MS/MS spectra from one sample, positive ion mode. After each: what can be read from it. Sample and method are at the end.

{"spectrum_id": 1, "charge_state": "1+", "precursor_mz": 295.1524, "data": {"55.0546": 4, "67.0545": [7, "C5H7+"], "69.0699": 3, "79.0543": [5, "C6H7+"], "81.0699": [8, "C6H9+"], "91.0541": [12, "C7H7+"], "93.0699": [6, "C7H9+"], "95.0854": [6, "C7H11+"], "97.0650": 4, "102.0549": 6, "105.0698": [18, "C8H9+"], "107.0852": [5, "C8H11+"], "109.0646": 4, "109.1009": [4, "C8H13+"], "117.0698": [12, "C9H9+"], "119.0854": [11, "C9H11+"], "120.0654": 4, "121.0646": [7, "C8H9O+"], "129.0697": [12, "C10H9+"], "131.0854": [20, "C10H11+"], "133.0649": [4, "C9H9O+"], "133.1010": 33, "135.1167": [4, "C10H15+"], "142.0775": [17, "C11H10+•"], "147.0806": [7, "C10H11O+"], "147.1165": [6, "C11H15+"], "157.1010": [11, "C12H13+"], "175.1115": [65, "C12H15O+"], "176.1149": 4, "235.1321": [100, "C14H19O3+ (loss of C2H4O2)"], "236.1363": 7, "254.1532": 4, "266.1437": 4, "275.1496": 12, "277.2152": 5, "295.1508": [38, "C16H23O5+ precursor"]}}
ID: Ion C16H23O5+, likely [M+H]+ of C16H22O5; structure open. Estimated probability 0.98. Elutes at 4.4 min.

{"spectrum_id": 2, "charge_state": "1+", "precursor_mz": 425.2143, "data": {"59.0496": [8, "C3H7O+"], "67.0545": [7, "C5H7+"], "69.0700": [5, "C5H9+"], "70.0655": 3, "79.0543": [5, "C6H7+"], "81.0700": [11, "C6H9+"], "85.0284": [4, "C4H5O2+"], "85.0648": [6, "C5H9O+"], "86.0963": 5, "89.0598": [7, "C4H9O2+"], "91.0541": [5, "C7H7+"], "93.0699": [6, "C7H9+"], "95.0854": [14, "C7H11+"], "97.0645": [4, "C6H9O+"], "105.0699": [6, "C8H9+"], "107.0854": [7, "C8H11+"], "109.1011": [6, "C8H13+"], "115.0754": [6, "C6H11O2+"], "119.0853": [5, "C9H11+"], "121.1009": [6, "C9H13+"], "131.0699": [4, "C6H11O3+"], "131.0854": [5, "C10H11+"], "133.0856": 4, "135.1167": [4, "C10H15+"], "137.0571": [6, "C6H10NaO2+"], "139.1116": [4, "C9H15O+"], "145.1008": [4, "C11H13+"], "147.1167": [14, "C11H15+"], "171.1376": [4, "C10H19O2+"], "187.1472": [6, "C14H19+"], "223.1691": [5, "C14H23O2+"], "245.1513": [10, "C14H22NaO2+"], "305.1711": [31, "C16H26NaO4+"], "365.1936": [52, "C18H30NaO6+ (loss of C2H4O2)"], "367.1725": [5, "C17H28NaO7+ (loss of C3H6O)"], "425.2144": [100, "C20H34NaO8+ precursor"]}}
ID: Ion C20H34NaO8+, likely [M+Na]+ of C20H34O8; structure open. Estimated probability 0.96. Elutes at 4.5 min.

{"spectrum_id": 3, "charge_state": "1+", "precursor_mz": 292.1745, "data": {"55.0546": 2, "57.0340": 2, "60.0812": 3, "67.0545": [8, "C5H7+"], "69.0701": 2, "70.0654": 3, "71.0494": 3, "72.0810": 4, "79.0543": 3, "81.0699": [5, "C6H9+"], "84.0808": 8, "85.0284": [11, "C4H5O2+"], "86.0964": 3, "91.0542": 3, "93.0698": [7, "C7H9+"], "95.0491": 2, "95.0855": [100, "C7H11+"], "96.0888": 4, "98.9753": 2, "105.0004": 2, "105.0696": 2, "107.0854": 2, "109.1011": [6, "C8H13+"], "112.1120": 5, "113.0960": [18, "C7H13O+"], "119.0852": 4, "121.1009": 2, "129.1386": 5, "137.0961": [5, "C9H13O+"], "144.1018": 2, "154.1306": 2, "155.1065": [19, "C9H15O2+"], "200.1279": 4, "215.1279": [18, "C11H19O4+ (loss of C2H7NO2)"], "218.1383": 2, "274.2155": 4}}
ID: Ion C13H26NO6+, likely [M+NH4]+ of C13H22O6; structure open. Likely class: Carboxylic acids and derivatives. Estimated probability 0.91. Elutes at 4.4 min.

{"spectrum_id": 4, "charge_state": "1+", "precursor_mz": 367.1724, "data": {"55.0547": 2, "57.0339": 2, "59.0496": 2, "67.0546": 2, "71.0493": 2, "79.0544": [5, "C6H7+"], "81.0699": [6, "C6H9+"], "83.0492": 2, "83.0857": 2, "85.0285": 2, "91.0542": 2, "93.0698": [6, "C7H9+"], "95.0854": [6, "C7H11+"], "105.0698": [9, "C8H9+"], "107.0854": [35, "C8H11+"], "108.0891": 2, "109.0647": 2, "109.1012": 2, "119.0854": 4, "121.1009": [6, "C9H13+"], "123.0804": 2, "123.1168": 4, "138.0553": 1, "147.1167": [34, "C11H15+"], "165.1274": [20, "C11H17O+"], "187.1094": 4, "225.1487": [12, "C13H21O3+"], "247.1302": [36, "C13H20NaO3+"], "247.1668": 3, "248.1341": 2, "307.1514": [100, "C15H24NaO5+ (loss of C2H4O2)"], "307.1873": 15, "308.1547": 6, "367.1732": [72, "C17H28NaO7+ precursor"]}}
ID: Ion C17H28NaO7+, likely [M+Na]+ of C17H28O7; structure open. Likely class: Carboxylic acids and derivatives. Estimated probability 0.97. Elutes at 4.5 min.

{"spectrum_id": 5, "charge_state": "1+", "precursor_mz": 335.2364, "data": {"67.0546": [4, "C5H7+"], "81.0699": [4, "C6H9+"], "85.0648": [8, "C5H9O+"], "93.0698": [22, "C7H9+"], "95.0854": [11, "C7H11+"], "107.0855": 4, "109.1010": [5, "C8H13+"], "119.0854": [7, "C9H11+"], "121.1012": [5, "C9H13+"], "133.1012": 4, "151.1114": [7, "C10H15O+"], "155.0854": [4, "C12H11+"], "157.1010": [5, "C12H13+"], "169.1012": 4, "171.1168": 4, "183.1166": [9, "C14H15+"], "199.1481": [7, "C15H19+"], "209.1324": [100, "C16H17+"], "210.1356": 9, "223.1485": [6, "C17H19+"], "225.1281": 3, "225.1631": [5, "C17H21+"], "227.1430": [70, "C16H19O+"], "228.1466": 7, "235.1478": [10, "C18H19+"], "249.1631": [4, "C19H21+ (loss of C5H10O)"], "253.1583": [15, "C18H21O+ (loss of C6H10)"], "261.1625": 4, "263.1783": [6, "C20H23+ (loss of C4H8O)"], "267.1736": [4, "C19H23O+ (loss of C5H8)"], "275.1798": [5, "C21H23+ (loss of C3H8O)"], "279.1740": [4, "C20H23O+ (loss of C4H8)"], "291.2096": [8, "C22H27+ (loss of C2H4O)"], "317.2260": [54, "C24H29+ (loss of H2O)"], "318.2298": 8, "335.2366": [47, "C24H31O+ precursor"]}}
ID: Tentative composition C24H31O+. May be an in-source fragment. Estimated probability 0.85. Elutes at 4.6 min.

{"spectrum_id": 6, "charge_state": "1+", "precursor_mz": 301.1537, "data": {"67.0545": [4, "C5H7+"], "71.0493": [5, "C4H7O+"], "81.0699": [10, "C6H9+"], "84.0808": [21, "C5H10N+"], "85.0284": [22, "C4H5O2+"], "89.0596": 56, "95.0854": [9, "C7H11+"], "107.0854": [4, "C8H11+"], "120.0809": [4, "C8H10N+"], "121.1009": [5, "C9H13+"], "122.0599": [15, "C7H8NO+"], "129.1020": [16, "C6H13N2O+"], "130.0497": [4, "C5H8NO3+"], "130.0863": [8, "C6H12NO2+"], "133.0858": 27, "147.1125": [7, "C6H15N2O2+"], "166.0865": [7, "C9H12NO2+"], "177.1120": 7, "180.1017": [61, "C10H14NO2+"], "211.0993": 9, "213.1022": [8, "C13H13N2O+ (loss of C4H8O2)"], "224.1069": [100, "C15H14NO+ (loss of C2H7NO2)"], "225.1129": 8, "227.1178": [14, "C14H15N2O+ (loss of C3H6O2)"], "228.1255": 8, "238.1212": 12, "241.1333": [40, "C15H17N2O+ (loss of C2H4O2)"], "255.1105": 4, "266.1172": [13, "C17H16NO2+ (loss of H2O + NH3)"], "273.0999": 6, "283.1435": [4, "C17H19N2O2+ (loss of H2O)"], "283.1747": 16, "284.1273": [45, "C17H18NO3+ (loss of NH3)"], "285.1239": [6, "C16H17N2O3+ (loss of CH4)"], "286.1305": [71, "C16H18N2O3+•"], "301.1538": [92, "C17H21N2O3+ precursor"]}}
ID: Ion C17H21N2O3+, likely [M+H]+ of C17H20N2O3; structure open. Estimated probability 0.95. Elutes at 4.5 min.

{"spectrum_id": 7, "charge_state": "1+", "precursor_mz": 540.3345, "data": {"73.0287": [22, "C3H5O2+"], "81.0699": [35, "C6H9+"], "87.0440": [27, "C4H7O2+"], "89.0597": 100, "95.0856": [28, "C7H11+"], "105.0697": [25, "C8H9+"], "107.0855": [31, "C8H11+"], "109.1012": [27, "C8H13+"], "119.0852": [21, "C9H11+"], "121.1011": [20, "C9H13+"], "122.0269": [81, "C3H8NO2S+"], "126.0219": [92, "C2H8NO3S+"], "133.0859": 55, "133.1010": 20, "135.1168": [27, "C10H15+"], "145.1012": [54, "C11H13+"], "147.1167": [22, "C11H15+"], "157.1013": [20, "C12H13+"], "159.1168": [43, "C12H15+"], "161.1321": [21, "C12H17+"], "165.0911": [51, "C10H13O2+"], "171.1165": [19, "C13H15+"], "173.1324": [21, "C13H17+"], "177.1116": 20, "185.1325": [20, "C14H17+"], "199.1476": [19, "C15H19+"], "213.1637": [27, "C16H21+"], "227.1797": [23, "C17H23+"], "239.1792": [19, "C18H23+"], "253.1951": [29, "C19H25+"], "347.2731": [70, "C26H35+"], "365.2834": [69, "C26H37O+"], "379.2998": [34, "C27H39O+"], "504.3141": [89, "C29H46NO4S+ (loss of 2 H2O)"], "522.3268": [19, "C29H48NO5S+ (loss of H2O)"], "540.3383": [42, "C29H50NO6S+ precursor"]}}
ID: The ion is C29H50NO6S+. Likely class: Steroids and steroid derivatives. Estimated probability 0.96. Elutes at 4.5 min.

{"spectrum_id": 8, "charge_state": "1+", "precursor_mz": 314.2314, "data": {"60.0812": [7, "C3H10N+"], "69.0701": 4, "73.0286": 3, "83.0855": 1, "85.0284": [100, "C4H5O2+"], "86.0317": 2, "135.1167": [2, "C10H15+"], "144.1018": 3, "153.1273": [8, "C10H17O+"], "157.0495": 6, "171.1378": 3, "255.1588": [16, "C14H23O4+ (loss of C3H9N)"], "314.2317": [33, "C17H32NO4+ precursor"]}}
ID: C17H32NO4, seen as [M]+: CAR 10:1. (acylcarnitine). Elutes at 4.6 min.

{"spectrum_id": 9, "charge_state": "1+", "precursor_mz": 389.2681, "data": {"81.0699": [7, "C6H9+"], "93.0698": [8, "C7H9+"], "95.0854": [17, "C7H11+"], "105.0698": [7, "C8H9+"], "119.0854": [8, "C9H11+"], "133.1010": 9, "143.0855": [11, "C11H11+"], "145.1011": [12, "C11H13+"], "157.1010": [12, "C12H13+"], "159.1167": [9, "C12H15+"], "169.1011": [8, "C13H13+"], "171.1168": [7, "C13H15+"], "175.1115": [9, "C12H15O+"], "183.1165": [8, "C14H15+"], "185.1324": [8, "C14H17+"], "193.1216": [8, "C12H17O2+"], "197.1322": [12, "C15H17+"], "199.1479": [12, "C15H19+"], "209.1323": [16, "C16H17+"], "211.1477": [11, "C16H19+"], "225.1633": [12, "C17H21+"], "227.1430": [17, "C16H19O+"], "235.1478": 22, "243.1378": [8, "C16H19O2+"], "245.1532": [24, "C16H21O2+"], "253.1583": 21, "271.1687": [24, "C18H23O2+"], "297.1841": 8, "311.1996": [8, "C21H27O2+ (loss of C3H10O2)"], "317.2259": [31, "C24H29+ (loss of H8O4)"], "335.2364": [79, "C24H31O+ (loss of 3 H2O)"], "336.2399": 8, "353.2474": [100, "C24H33O2+ (loss of 2 H2O)"], "354.2506": 10, "371.2581": [40, "C24H35O3+ (loss of H2O)"], "389.2682": [11, "C24H37O4+ precursor"]}}
ID: The ion is C24H37O4+. Likely class: Steroids and steroid derivatives. Estimated probability 1.00. Elutes at 4.6 min.

{"spectrum_id": 10, "charge_state": "1+", "precursor_mz": 434.2377, "data": {"67.0545": [15, "C5H7+"], "71.0492": [7, "C4H7O+"], "79.0543": [12, "C6H7+"], "81.0699": [20, "C6H9+"], "83.0492": [7, "C5H7O+"], "85.0648": [10, "C5H9O+"], "89.0597": [6, "C4H9O2+"], "91.0541": [30, "C7H7+"], "93.0698": [25, "C7H9+"], "95.0491": [5, "C6H7O+"], "95.0855": [12, "C7H11+"], "97.0648": [6, "C6H9O+"], "105.0698": [37, "C8H9+"], "107.0854": [30, "C8H11+"], "109.0647": [6, "C7H9O+"], "117.0697": [20, "C9H9+"], "119.0854": [100, "C9H11+"], "121.0648": [5, "C8H9O+"], "121.1010": [11, "C9H13+"], "123.0802": [62, "C8H11O+"], "131.0854": [21, "C10H11+"], "133.1010": 36, "135.0802": [9, "C9H11O+"], "135.1166": [38, "C10H15+"], "149.0962": [6, "C10H13O+"], "149.1326": [9, "C11H17+"], "159.1167": [90, "C12H15+"], "177.1272": [100, "C12H17O+"], "178.1305": 6, "183.1013": [58, "C10H15O3+"], "195.1376": [12, "C12H19O2+"], "237.1482": [78, "C14H21O3+"], "253.1944": [7, "C19H25+"], "255.1590": [6, "C14H23O4+"], "297.1687": [69, "C16H25O5+"], "357.1902": [20, "C18H29O7+ (loss of C2H7NO2)"]}}
ID: Ion C20H36NO9+, likely [M+NH4]+ of C20H32O9; structure open. Estimated probability 1.00. Elutes at 4.5 min.

{"spectrum_id": 11, "charge_state": "1+", "precursor_mz": 362.2171, "data": {"55.0546": 3, "57.0339": 3, "67.0545": [4, "C5H7+"], "71.0494": 4, "79.0543": [11, "C6H7+"], "81.0699": [11, "C6H9+"], "85.0284": [4, "C4H5O2+"], "85.0647": 2, "91.0541": [4, "C7H7+"], "93.0698": [11, "C7H9+"], "95.0854": [14, "C7H11+"], "105.0698": [20, "C8H9+"], "107.0854": [95, "C8H11+"], "108.0887": 4, "109.0647": [5, "C7H9O+"], "109.1010": 3, "111.0802": 4, "119.0854": [8, "C9H11+"], "121.1011": [12, "C9H13+"], "123.0805": 4, "123.1167": [7, "C9H15+"], "124.0994": 5, "133.1008": 2, "139.0754": [4, "C8H11O2+"], "139.1228": 10, "147.1167": [100, "C11H15+"], "148.1202": 6, "165.1273": [53, "C11H17O+"], "183.1375": 3, "189.1635": [5, "C14H21+"], "225.1485": [54, "C13H21O3+"], "225.1851": 3, "226.1521": 4, "285.1690": [10, "C15H25O5+ (loss of C2H7NO2)"], "343.2381": 5, "344.2423": 4}}
ID: Ion C17H32NO7+, likely [M+NH4]+ of C17H28O7; structure open. Likely class: Carboxylic acids and derivatives. Estimated probability 0.97. Elutes at 4.5 min.

{"spectrum_id": 12, "charge_state": "1+", "precursor_mz": 486.3795, "data": {"59.0495": [34, "C3H7O+"], "67.0545": [11, "C5H7+"], "73.0285": [12, "C3H5O2+"], "81.0700": [20, "C6H9+"], "85.0648": [13, "C5H9O+"], "87.0441": [19, "C4H7O2+"], "89.0597": 46, "93.0697": [10, "C7H9+"], "95.0856": [23, "C7H11+"], "107.0855": [17, "C8H11+"], "109.1012": [14, "C8H13+"], "121.1012": [10, "C9H13+"], "133.0860": 27, "135.1167": [12, "C10H15+"], "141.0910": [13, "C8H13O2+"], "143.1063": [12, "C8H15O2+"], "145.1005": [14, "C11H13+"], "147.1168": [11, "C11H15+"], "159.1015": [24, "C8H15O3+"], "159.1167": [15, "C12H15+"], "161.1325": [11, "C12H17+"], "177.1122": 11, "213.1386": 10, "213.1632": [15, "C16H21+"], "227.1799": [11, "C17H23+"], "253.1948": [29, "C19H25+"], "255.2101": [10, "C19H27+"], "321.2567": 14, "339.2695": [16, "C24H35O+"], "361.2880": 11, "379.2993": 22, "397.3102": [52, "C27H41O2+ (loss of H11NO4)"], "415.3207": [100, "C27H43O3+ (loss of H9NO3)"], "416.3237": 12, "433.3314": [46, "C27H45O4+ (loss of 2 H2O + NH3)"], "447.3459": 12}}
ID: Ion C27H52NO6+, likely [M+NH4]+ of C27H48O6; structure open. Estimated probability 0.99. Elutes at 4.5 min.

{"spectrum_id": 13, "charge_state": "1+", "precursor_mz": 449.3262, "data": {"76.0395": 9, "81.0700": [13, "C6H9+"], "85.0284": [10, "C4H5O2+"], "89.0597": 15, "91.0542": [11, "C7H7+"], "93.0698": [36, "C7H9+"], "95.0854": [47, "C7H11+"], "97.0647": [11, "C6H9O+"], "105.0698": [22, "C8H9+"], "107.0854": [9, "C8H11+"], "109.1010": [11, "C8H13+"], "119.0855": [31, "C9H11+"], "127.1119": [7, "C8H15O+"], "129.0698": [10, "C10H9+"], "131.0854": [40, "C10H11+"], "133.1010": 100, "137.1071": 13, "139.1229": 10, "145.1010": [17, "C11H13+"], "147.0802": [12, "C10H11O+"], "147.1167": [32, "C11H15+"], "157.1014": [15, "C12H13+"], "159.1169": [8, "C12H15+"], "173.0959": [14, "C12H13O+"], "173.1318": [7, "C13H17+"], "175.1116": [92, "C12H15O+"], "191.1063": [18, "C12H15O2+"], "192.1098": 8, "193.1222": [79, "C12H17O2+"], "253.1421": 22, "313.1632": 27, "377.2831": [11, "C27H37O+ (loss of H8O4)"], "395.2941": [24, "C27H39O2+ (loss of 3 H2O)"], "413.3022": 8, "414.3005": 15, "447.3490": 8}}
ID: The ion is C27H45O5+. Likely class: Steroids and steroid derivatives. Estimated probability 0.99. Elutes at 4.5 min.

{"spectrum_id": 14, "charge_state": "1+", "precursor_mz": 202.1798, "data": {"57.0703": [13, "C4H9+"], "58.0655": 3, "62.0604": [13, "C2H8NO+"], "71.0858": [12, "C5H11+"], "72.0446": [15, "C3H6NO+"], "81.0700": 1, "84.0808": 1, "86.0600": 2, "90.0549": 1, "156.1385": 3, "156.1746": [13, "C10H22N+ (loss of CH2O2)"], "159.0913": 1, "174.1852": [100, "C10H24NO+ (loss of CO)"], "175.1885": 4, "184.1338": 6, "184.1694": [37, "C11H22NO+ (loss of H2O)"], "185.1730": 1, "202.1799": [42, "C11H24NO2+ precursor"]}}
ID: Ion C11H24NO2+, likely [M+H]+ of C11H23NO2; structure open. Likely class: Carboxylic acids and derivatives. Estimated probability 0.99. Elutes at 4.5 min.
Chance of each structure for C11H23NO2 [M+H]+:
CCCCCCCCN(C=O)CCO (in silico), p=19%
something else, p=81%

{"spectrum_id": 15, "charge_state": "1+", "precursor_mz": 213.1481, "data": {"55.0546": [5, "C4H7+"], "56.9652": 2, "57.0340": [4, "C3H5O+"], "67.0545": [15, "C5H7+"], "69.0702": [8, "C5H9+"], "70.0653": 3, "71.0494": [55, "C4H7O+"], "79.0543": [6, "C6H7+"], "81.0699": [10, "C6H9+"], "83.0492": 3, "83.0856": [10, "C6H11+"], "84.0808": 2, "85.0648": 2, "86.0963": 3, "88.0757": 3, "89.0598": 2, "91.0540": 2, "93.0698": [24, "C7H9+"], "95.0854": [100, "C7H11+"], "96.0888": 4, "97.0649": [6, "C6H9O+"], "98.9752": 4, "107.0854": [26, "C8H11+"], "109.1011": [9, "C8H13+"], "110.0713": 5, "111.0440": 2, "111.0806": 3, "116.9858": 4, "126.0549": 3, "134.9964": 4, "135.1167": [31, "C10H15+ (loss of C2H6O3)"], "149.1077": 2, "151.0867": 3, "153.1273": [16, "C10H17O+ (loss of C2H4O2)"], "177.1020": 3, "195.1127": 2}}
ID: The ion is C12H21O3+. Estimated probability 1.00. Elutes at 4.5 min.

{"spectrum_id": 16, "charge_state": "1+", "precursor_mz": 371.2576, "data": {"81.0699": [7, "C6H9+"], "89.0596": 12, "93.0698": [10, "C7H9+"], "95.0854": [10, "C7H11+"], "105.0698": [7, "C8H9+"], "107.0855": [7, "C8H11+"], "109.1010": [6, "C8H13+"], "119.0854": [7, "C9H11+"], "131.0854": [6, "C10H11+"], "133.0859": 6, "133.1011": 6, "143.0853": [6, "C11H11+"], "145.1010": [8, "C11H13+"], "157.1011": [13, "C12H13+"], "159.1166": [10, "C12H15+"], "169.1011": [7, "C13H13+"], "183.1166": [6, "C14H15+"], "197.1324": [15, "C15H17+"], "199.1479": [8, "C15H19+"], "209.1323": [10, "C16H17+"], "211.1479": [14, "C16H19+"], "223.1479": [7, "C17H19+"], "225.1633": [8, "C17H21+"], "227.1431": [14, "C16H19O+"], "235.1485": 6, "241.1583": [7, "C17H21O+"], "243.1740": [6, "C17H23O+"], "253.1587": [6, "C18H21O+"], "281.1896": [6, "C20H25O+ (loss of C4H10O2)"], "311.2002": [7, "C21H27O2+ (loss of C3H8O)"], "317.2256": [18, "C24H29+ (loss of 3 H2O)"], "335.2364": [63, "C24H31O+ (loss of 2 H2O)"], "336.2396": 8, "353.2474": [100, "C24H33O2+ (loss of H2O)"], "354.2510": 13, "371.2581": [56, "C24H35O3+ precursor"]}}
ID: The ion is C24H35O3+. Likely class: Steroids and steroid derivatives. Estimated probability 1.00. Elutes at 4.6 min.

{"spectrum_id": 17, "charge_state": "1+", "precursor_mz": 439.1935, "data": {"67.0553": 3, "71.0503": 2, "79.0552": 3, "81.0709": 5, "85.0649": 3, "89.0597": 2, "91.0541": [9, "C7H7+"], "93.0698": [5, "C7H9+"], "95.0854": [4, "C7H11+"], "97.0648": 2, "105.0697": [6, "C8H9+"], "107.0855": [7, "C8H11+"], "117.0697": [6, "C9H9+"], "119.0854": [47, "C9H11+"], "120.0887": 2, "121.1010": 3, "123.0802": [6, "C8H11O+"], "131.0854": [7, "C10H11+"], "133.1010": 7, "135.1167": [8, "C10H15+"], "149.1324": 2, "159.1168": [21, "C12H15+"], "177.1273": [13, "C12H17O+"], "183.1018": 3, "195.1374": 2, "199.1096": 2, "227.2016": 2, "237.1481": [4, "C14H21O3+"], "249.1091": 3, "259.1297": [7, "C14H20NaO3+"], "281.2257": 3, "319.1512": [33, "C16H24NaO5+"], "320.1538": 2, "379.1725": [76, "C18H28NaO7+ (loss of C2H4O2)"], "380.1765": 7, "439.1928": [100, "C20H32NaO9+ precursor"]}}
ID: Ion C20H32NaO9+, likely [M+Na]+ of C20H32O9; structure open. Likely class: Carboxylic acids and derivatives. Estimated probability 0.99. Elutes at 4.5 min.

{"spectrum_id": 18, "charge_state": "1+", "precursor_mz": 395.1671, "data": {"55.0546": 3, "59.0495": [4, "C3H7O+"], "67.0546": [4, "C5H7+"], "69.0337": 1, "69.0701": 2, "70.0652": 3, "79.0542": 1, "81.0701": [5, "C6H9+"], "84.0808": 3, "85.0284": [4, "C4H5O2+"], "86.0964": 5, "87.0441": [8, "C4H7O2+"], "89.0597": [3, "C4H9O2+"], "93.0698": [10, "C7H9+"], "95.0855": [14, "C7H11+"], "105.0701": [6, "C8H9+"], "107.0854": 3, "109.1011": [4, "C8H13+"], "112.0752": 2, "119.0854": [8, "C9H11+"], "129.0695": 2, "131.0853": [5, "C10H11+"], "133.1010": 21, "147.0806": 1, "147.1164": [7, "C11H15+"], "157.1008": [3, "C12H13+"], "175.1115": [17, "C12H15O+"], "193.1220": [11, "C12H17O2+"], "199.1323": 2, "211.1335": 1, "215.1043": [10, "C12H16NaO2+"], "227.2009": [6, "C14H27O2+"], "275.1250": [19, "C14H20NaO4+"], "335.1460": [73, "C16H24NaO6+ (loss of C2H4O2)"], "336.1481": 5, "395.1671": [100, "C18H28NaO8+ precursor"]}}
ID: Ion C18H28NaO8+, likely [M+Na]+ of C18H28O8; structure open. Likely class: Carboxylic acids and derivatives. Estimated probability 0.99. Elutes at 4.4 min.
Chance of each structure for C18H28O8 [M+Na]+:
CC(=O)OC(C)CC(CC(CC1CCCC(=O)O1)OC(C)=O)OC(C)=O (in silico), p=6%
CC(=O)OC(C)C(OC(C)=O)C(OC(C)=O)C1(C)OC(=O)CCC1(C)C, p=4%
something else, p=90%

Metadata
Organism: Homo sapiens
Mass spectrometer: Q Exactive
Study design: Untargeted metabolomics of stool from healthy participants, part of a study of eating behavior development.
Clinical group: healthy
Method: C18 RP-UHPLC, Q Exactive, positive mode
Extract: ethanol-water (9:1)
Material: stool
Dataset: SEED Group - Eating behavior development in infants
